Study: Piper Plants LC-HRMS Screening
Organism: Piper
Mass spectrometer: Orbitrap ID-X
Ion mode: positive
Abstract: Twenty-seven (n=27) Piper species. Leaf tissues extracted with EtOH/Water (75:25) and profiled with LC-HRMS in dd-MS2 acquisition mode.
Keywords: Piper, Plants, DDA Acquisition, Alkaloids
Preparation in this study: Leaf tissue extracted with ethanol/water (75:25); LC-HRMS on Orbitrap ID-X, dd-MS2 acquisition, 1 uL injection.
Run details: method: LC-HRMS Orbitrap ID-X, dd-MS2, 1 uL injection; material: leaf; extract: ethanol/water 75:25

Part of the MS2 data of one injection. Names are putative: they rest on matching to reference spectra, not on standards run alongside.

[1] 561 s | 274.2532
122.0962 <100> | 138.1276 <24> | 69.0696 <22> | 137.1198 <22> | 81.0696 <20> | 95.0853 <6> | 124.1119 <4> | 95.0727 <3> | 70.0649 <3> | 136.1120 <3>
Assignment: Peaks explained: 138.1276 C9H16N+, 122.0962 C8H12N+, 69.0696 C5H9+. C19H32N+; most likely C19H31N as [M+H]+. No structure assigned. Estimated probability 0.86.

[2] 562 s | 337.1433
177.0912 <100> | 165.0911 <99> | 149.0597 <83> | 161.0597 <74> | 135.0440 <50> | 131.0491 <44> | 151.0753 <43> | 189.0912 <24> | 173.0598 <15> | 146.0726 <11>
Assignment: Main product ions: 177.0912 C11H13O2+, 165.0911 C10H13O2+, 161.0597 C10H9O2+, 149.0597 C9H9O2+. The ion is C21H21O4+. Estimated probability 0.97.

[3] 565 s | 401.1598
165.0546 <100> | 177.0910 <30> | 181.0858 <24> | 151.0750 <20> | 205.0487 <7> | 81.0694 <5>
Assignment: Fragment formulas: 177.0910 C11H13O2+, 165.0546 C9H9O3+. The ion is C22H25O7+. Estimated probability 1.00.

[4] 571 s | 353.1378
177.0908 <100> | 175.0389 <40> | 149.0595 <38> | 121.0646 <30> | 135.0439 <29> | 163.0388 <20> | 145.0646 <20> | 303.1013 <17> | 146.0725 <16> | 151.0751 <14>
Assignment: Fragment formulas: 177.0908 C11H13O2+, 175.0389 C10H7O3+, 163.0388 C9H7O3+, 149.0595 C9H9O2+, 135.0439 C8H7O2+, 121.0646 C8H9O+. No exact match. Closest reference: arctigenin, COc1cc(CC2C(=O)OCC2Cc2ccc(OC)c(OC)c2)ccc1O ([M+H-H2O]+ 355.1540), shifted by -2.0157 (-H2). That gives C21H21O5+.

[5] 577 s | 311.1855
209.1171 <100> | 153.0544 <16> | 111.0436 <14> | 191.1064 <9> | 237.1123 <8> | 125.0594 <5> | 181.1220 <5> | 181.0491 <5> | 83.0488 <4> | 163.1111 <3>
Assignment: Main product ions: 209.1171 C12H17O3+, 153.0544 C8H9O3+. The ion is C17H27O5+. Estimated probability 0.97.

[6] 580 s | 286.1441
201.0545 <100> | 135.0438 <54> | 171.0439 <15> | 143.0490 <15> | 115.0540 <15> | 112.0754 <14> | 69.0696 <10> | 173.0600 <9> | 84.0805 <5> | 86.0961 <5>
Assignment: Losses: C5H11N (piperidine) to 201.0545. Neutral formula C17H19NO3 ([M+H]+); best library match Piperine, SMILES O=C(C=CC=Cc1ccc2c(c1)OCO2)N1CCCCC1.

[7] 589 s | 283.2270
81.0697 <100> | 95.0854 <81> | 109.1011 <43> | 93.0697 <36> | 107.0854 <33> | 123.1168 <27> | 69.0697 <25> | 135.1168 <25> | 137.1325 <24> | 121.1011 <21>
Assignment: Main product ions: 109.1011 C8H13+, 95.0854 C7H11+, 93.0697 C7H9+, 81.0697 C6H9+. The ion is C17H31O3+. Estimated probability 0.99.

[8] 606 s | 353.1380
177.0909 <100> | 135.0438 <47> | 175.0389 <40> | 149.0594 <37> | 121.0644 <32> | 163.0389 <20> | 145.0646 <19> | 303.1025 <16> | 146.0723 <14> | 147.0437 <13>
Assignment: Assigned ions: 177.0909 C11H13O2+, 135.0438 C8H7O2+. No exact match. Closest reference: arctigenin, COc1cc(CC2C(=O)OCC2Cc2ccc(OC)c(OC)c2)ccc1O ([M+H-H2O]+ 355.1540), shifted by -2.0157 (-H2). Ion formula C21H21O5+. The formula is firmer than the structure.

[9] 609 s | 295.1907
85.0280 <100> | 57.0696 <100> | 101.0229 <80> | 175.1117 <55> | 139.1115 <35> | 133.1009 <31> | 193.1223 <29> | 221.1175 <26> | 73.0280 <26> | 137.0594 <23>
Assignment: Main product ions: 175.1117 C12H15O+, 101.0229 C4H5O3+, 85.0280 C4H5O2+, 57.0696 C4H9+. The ion is C17H27O4+. Estimated probability 1.00.

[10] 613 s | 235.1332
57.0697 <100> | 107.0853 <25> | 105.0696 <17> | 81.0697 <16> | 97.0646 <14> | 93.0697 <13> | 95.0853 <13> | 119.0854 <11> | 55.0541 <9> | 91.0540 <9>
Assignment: Fragments: 107.0853 C8H11+, 105.0696 C8H9+, 97.0646 C6H9O+, 93.0697 C7H9+, 81.0697 C6H9+, 57.0697 C4H9+. The ion is C14H19O3+. Estimated probability 0.99.

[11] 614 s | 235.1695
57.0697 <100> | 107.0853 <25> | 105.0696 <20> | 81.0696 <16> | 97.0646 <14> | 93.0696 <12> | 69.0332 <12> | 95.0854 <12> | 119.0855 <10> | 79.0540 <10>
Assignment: Fragment formulas: 107.0853 C8H11+, 57.0697 C4H9+. C15H23O2+; most likely C15H22O2 as [M+H]+. No structure assigned. Estimated probability 0.92.
Structure candidates for C15H22O2 [M+H]+, most likely first: 0.17 3,5-Ditert-butyl-4-hydroxybenzaldehyde, CC(C)(C)c1cc(C=O)cc(C(C)(C)C)c1O; 0.03 3,7-Bisaboladiene-2,8-dione, CC1=CCC(C(C)=CC(=O)CC(C)C)CC1=O; 0.80 none of these

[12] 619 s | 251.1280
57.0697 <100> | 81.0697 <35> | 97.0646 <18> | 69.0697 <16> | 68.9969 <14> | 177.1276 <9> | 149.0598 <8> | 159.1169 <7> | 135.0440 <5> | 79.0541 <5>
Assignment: Fragments: 97.0646 C6H9O+, 81.0697 C6H9+, 69.0697 C5H9+, 57.0697 C4H9+. C14H19O4+; most likely C14H18O4 as [M+H]+. No structure assigned. Estimated probability 0.99.
Structure candidates for C14H18O4 [M+H]+, most likely first: 0.10 3,6-ditert-butylfuro[3,2-b]furan-2,5-dione, CC(C)(C)C1=C2OC(=O)C(C(C)(C)C)=C2OC1=O; 0.07 1,4-ditert-butylfuro[3,4-c]furan-3,6-dione, CC(C)(C)C1=C2C(=O)OC(C(C)(C)C)=C2C(=O)O1; 0.06 C=CC1(C)COC(=O)C12OC(C(C)CC)=CC2=O; 0.77 none of these

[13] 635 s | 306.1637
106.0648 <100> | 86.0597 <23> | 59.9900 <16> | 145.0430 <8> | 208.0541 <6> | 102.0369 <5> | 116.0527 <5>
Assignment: Assigned ions: 208.0541 C9H10N3OS+, 145.0430 C5H9N2OS+, 116.0527 C5H10NS+, 106.0648 C7H8N+, 86.0597 C4H8NO+. Formula C16H23N3OS, ion [M+H]+. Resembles buprofezin (S1CN(c2ccccc2)C(=O)N(C(C)C)C1=NC(C)(C)C) but not peak for peak; possibly an isomer.

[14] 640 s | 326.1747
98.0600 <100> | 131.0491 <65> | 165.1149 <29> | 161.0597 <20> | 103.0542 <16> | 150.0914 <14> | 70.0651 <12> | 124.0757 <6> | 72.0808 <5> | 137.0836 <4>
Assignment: Main product ions: 161.0597 C10H9O2+, 150.0914 C9H12NO+, 131.0491 C9H7O+, 103.0542 C8H7+, 98.0600 C5H8NO+, 70.0651 C4H8N+. The ion is C20H24NO3+. Estimated probability 1.00.

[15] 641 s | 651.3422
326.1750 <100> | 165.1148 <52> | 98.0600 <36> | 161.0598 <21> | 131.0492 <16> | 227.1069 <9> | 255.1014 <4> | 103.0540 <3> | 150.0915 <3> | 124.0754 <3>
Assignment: The ion is C40H47N2O6+. Likely class: Benzodioxoles. Estimated probability 0.96.

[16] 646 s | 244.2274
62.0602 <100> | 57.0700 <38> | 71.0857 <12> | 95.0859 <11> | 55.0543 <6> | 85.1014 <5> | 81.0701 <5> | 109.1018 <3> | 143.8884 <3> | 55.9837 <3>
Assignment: Fragment formulas: 62.0602 C2H8NO+, 57.0700 C4H9+. Neutral formula C14H29NO2 ([M+H]+); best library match N-lauroylethanolamine, SMILES CCCCCCCCCCCC(=O)NCCO. In shorthand, NAE 12:0. Branching and double-bond position are not determined by this spectrum.

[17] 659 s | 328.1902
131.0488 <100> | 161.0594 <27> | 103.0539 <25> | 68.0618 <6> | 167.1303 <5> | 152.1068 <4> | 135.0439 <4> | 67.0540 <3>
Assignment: Fragment formulas: 161.0594 C10H9O2+, 131.0488 C9H7O+, 103.0539 C8H7+. The ion is C20H26NO3+. Estimated probability 1.00.

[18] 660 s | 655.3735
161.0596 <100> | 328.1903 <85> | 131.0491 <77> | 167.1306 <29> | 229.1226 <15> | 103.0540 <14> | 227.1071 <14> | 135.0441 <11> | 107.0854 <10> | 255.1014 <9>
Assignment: Fragment formulas: 328.1903 C20H26NO3+, 161.0596 C10H9O2+, 131.0491 C9H7O+. The ion is C40H51N2O6+. Estimated probability 0.95.

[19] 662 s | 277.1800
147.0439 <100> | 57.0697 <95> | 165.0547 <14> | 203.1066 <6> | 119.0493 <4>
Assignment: Peaks explained: 165.0547 C9H9O3+, 147.0439 C9H7O2+, 57.0697 C4H9+. The ion is C17H25O3+. Estimated probability 0.95.

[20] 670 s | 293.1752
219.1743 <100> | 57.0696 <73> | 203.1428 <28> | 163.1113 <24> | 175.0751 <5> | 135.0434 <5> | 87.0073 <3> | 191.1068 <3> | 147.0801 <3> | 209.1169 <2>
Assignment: Assigned ions: 219.1743 C15H23O+, 203.1428 C14H19O+, 163.1113 C11H15O+, 57.0696 C4H9+. C17H25O4+; most likely C17H24O4 as [M+H]+. No structure assigned. Estimated probability 0.99.
Structure candidates for C17H24O4 [M+H]+, most likely first: 0.48 3-(3,5-ditert-butyl-4-hydroxyphenyl)-2-oxopropanoic acid, CC(C)(C)c1cc(CC(=O)C(=O)O)cc(C(C)(C)C)c1O; 0.52 none of these
